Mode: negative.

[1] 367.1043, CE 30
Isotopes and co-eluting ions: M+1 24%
peak_list = [(134.037,30,"C8H6O2-•"),(173.045,11,"C7H9O5- (C10H10O4 lost)"),(191.056,100,"C7H11O6- (C10H8O3 lost)"),(193.051,10,"C10H9O4- (C7H10O5 lost)")]
3-O-Feruloylquinic acid, COc1cc(C=CC(=O)OC2CC(O)(C(=O)O)CC(O)C2O)ccc1O or a close isomer (C17H20O9, [M-H]-). Eluted at 3.7 min.
Possible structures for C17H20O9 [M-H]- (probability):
- 3-O-Feruloylquinic acid, COc1cc(C=CC(=O)OC2CC(O)(C(=O)O)CC(O)C2O)ccc1O (21%)
- 4-Feruloylquinic acid, COc1cc(C=CC(=O)OC2C(O)CC(O)(C(=O)O)CC2O)ccc1O (6%)
- COc1ccc(C=CC(=O)OC2CC(O)(C(=O)O)CC(O)C2O)cc1O (4%)
- something else (69%)

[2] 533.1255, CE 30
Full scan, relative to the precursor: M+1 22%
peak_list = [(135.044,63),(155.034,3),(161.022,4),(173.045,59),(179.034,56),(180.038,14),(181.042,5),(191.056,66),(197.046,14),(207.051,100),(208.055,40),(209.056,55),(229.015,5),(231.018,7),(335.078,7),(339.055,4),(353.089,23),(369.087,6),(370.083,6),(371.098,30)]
Unassigned. Eluted at 3.7 min.

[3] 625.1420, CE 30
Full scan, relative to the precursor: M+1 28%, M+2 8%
peak_list = [(151.003,1),(178.998,4),(255.030,2),(271.025,3),(299.019,2),(299.973,1),(300.028,100,"C15H8O7-•"),(301.035,18,"C15H9O7-"),(445.078,4),(463.091,1),(505.097,1),(625.142,58,"C27H29O17- (precursor)")]
Neutral formula C27H30O17 ([M-H]-); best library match Quercetin 3-O-sophoroside, SMILES O=c1c(OC2OC(CO)C(O)C(O)C2OC2OC(CO)C(O)C(O)C2O)c(-c2ccc(O)c(O)c2)oc2cc(O)cc(O)c12. The spectrum does not separate it from Quercetin 3-gentiobioside (O=c1c(OC2OC(COC3OC(CO)C(O)C(O)C3O)C(O)C(O)C2O)c(-c2ccc(O)c(O)c2)oc2cc(O)cc(O)c12). Belongs to Phenylpropanoids and polyketides / Flavonoids. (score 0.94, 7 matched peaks). Eluted at 3.7 min.

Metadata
Species: Ipomoea batatas
Acquired on: Shimadzu LCMS-9030
Study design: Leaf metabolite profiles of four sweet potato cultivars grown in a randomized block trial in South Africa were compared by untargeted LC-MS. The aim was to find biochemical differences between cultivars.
This injection: method: reversed-phase C18, negative mode, Shimadzu LCMS-9030 qTOF; material: leaves; extract: 80% methanol; strain: Atacama
Dataset: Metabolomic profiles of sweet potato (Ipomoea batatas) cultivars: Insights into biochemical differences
